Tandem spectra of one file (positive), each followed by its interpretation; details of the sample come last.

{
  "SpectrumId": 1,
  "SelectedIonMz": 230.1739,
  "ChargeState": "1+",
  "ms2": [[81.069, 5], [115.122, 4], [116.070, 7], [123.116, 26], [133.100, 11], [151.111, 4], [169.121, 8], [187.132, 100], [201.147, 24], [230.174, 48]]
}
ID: Composition C12H24NO3+; not identified further. It comes off at 287 s.
Peaks: 81.069 C6H9+; 116.070 C5H10NO2+; 123.116 C9H15+; 133.100 C10H13+ (loss of C2H11NO3); 151.111 C10H15O+ (loss of C2H9NO2); 169.121 C10H17O2+ (loss of C2H7NO); 187.132 C10H19O3+ (loss of C2H5N); 201.147 C11H21O3+ (loss of CH3N); 230.174 C12H24NO3+ (precursor)

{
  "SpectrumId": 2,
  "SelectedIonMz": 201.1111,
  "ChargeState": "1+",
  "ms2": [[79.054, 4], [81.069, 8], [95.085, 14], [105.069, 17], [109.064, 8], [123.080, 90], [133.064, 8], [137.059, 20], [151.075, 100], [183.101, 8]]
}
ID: Likely formula C10H16O4 ([M+H]+, ion C10H17O4+). It comes off at 288 s.
Peaks: 79.054 C6H7+; 81.069 C6H9+; 95.085 C7H11+; 105.069 C8H9+ (loss of C2H8O4); 109.064 C7H9O+ (loss of C3H8O3); 123.080 C8H11O+ (loss of C2H6O3); 133.064 C9H9O+ (loss of CH8O3); 137.059 C8H9O2+ (loss of C2H8O2); 151.075 C9H11O2+ (loss of CH6O2); 183.101 C10H15O3+ (loss of H2O)
Possible structures for C10H16O4 [M+H]+ (probability): COC(=O)C1C(CC=O)CC(O)C1C, p=0.13; COC(=O)C1CC2CCC1C(O)C2O, p=0.05; 2-(4-methoxycarbonylcyclohexyl)acetic acid, COC(=O)C1CCC(CC(=O)O)CC1, p=0.04; methyl 5-(5-oxooxolan-2-yl)pentanoate, COC(=O)CCCCC1CCC(=O)O1, p=0.03; something else, p=0.75

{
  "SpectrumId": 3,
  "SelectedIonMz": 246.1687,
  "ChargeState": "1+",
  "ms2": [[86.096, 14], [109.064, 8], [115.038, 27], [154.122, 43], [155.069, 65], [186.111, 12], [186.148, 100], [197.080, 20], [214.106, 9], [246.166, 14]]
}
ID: Composition C12H24NO4+; not identified further. It comes off at 288 s.
Peaks: 86.096 C5H12N+; 109.064 C7H9O+; 115.038 C5H7O3+; 154.122 C9H16NO+ (loss of C3H8O3); 186.111 C9H16NO3+ (loss of C3H8O); 186.148 C10H20NO2+ (loss of C2H4O2); 246.166 C12H24NO4+ (precursor)

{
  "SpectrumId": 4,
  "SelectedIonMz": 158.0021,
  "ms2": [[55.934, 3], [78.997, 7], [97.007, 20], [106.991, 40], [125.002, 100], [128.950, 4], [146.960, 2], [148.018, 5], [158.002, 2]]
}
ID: Not annotated. It comes off at 288 s.

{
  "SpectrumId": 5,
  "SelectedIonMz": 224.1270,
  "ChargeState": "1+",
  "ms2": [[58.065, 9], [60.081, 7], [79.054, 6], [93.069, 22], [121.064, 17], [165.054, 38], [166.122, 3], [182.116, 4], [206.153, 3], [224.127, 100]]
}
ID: Composition C12H18NO3+; not identified further. It comes off at 288 s.
Peaks: 58.065 C3H8N+; 60.081 C3H10N+; 79.054 C6H7+; 93.069 C7H9+; 121.064 C8H9O+; 165.054 C9H9O3+ (loss of C3H9N); 166.122 C10H16NO+ (loss of C2H2O2); 182.116 C10H16NO2+ (loss of C2H2O); 224.127 C12H18NO3+ (precursor)

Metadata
Source given for the study: environmental samples
Study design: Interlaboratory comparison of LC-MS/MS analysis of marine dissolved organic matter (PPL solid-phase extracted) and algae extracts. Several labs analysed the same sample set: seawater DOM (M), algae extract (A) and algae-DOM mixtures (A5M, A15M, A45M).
Method: laboratory 30
Material: algae extract
Extract: PPL solid-phase extraction
Data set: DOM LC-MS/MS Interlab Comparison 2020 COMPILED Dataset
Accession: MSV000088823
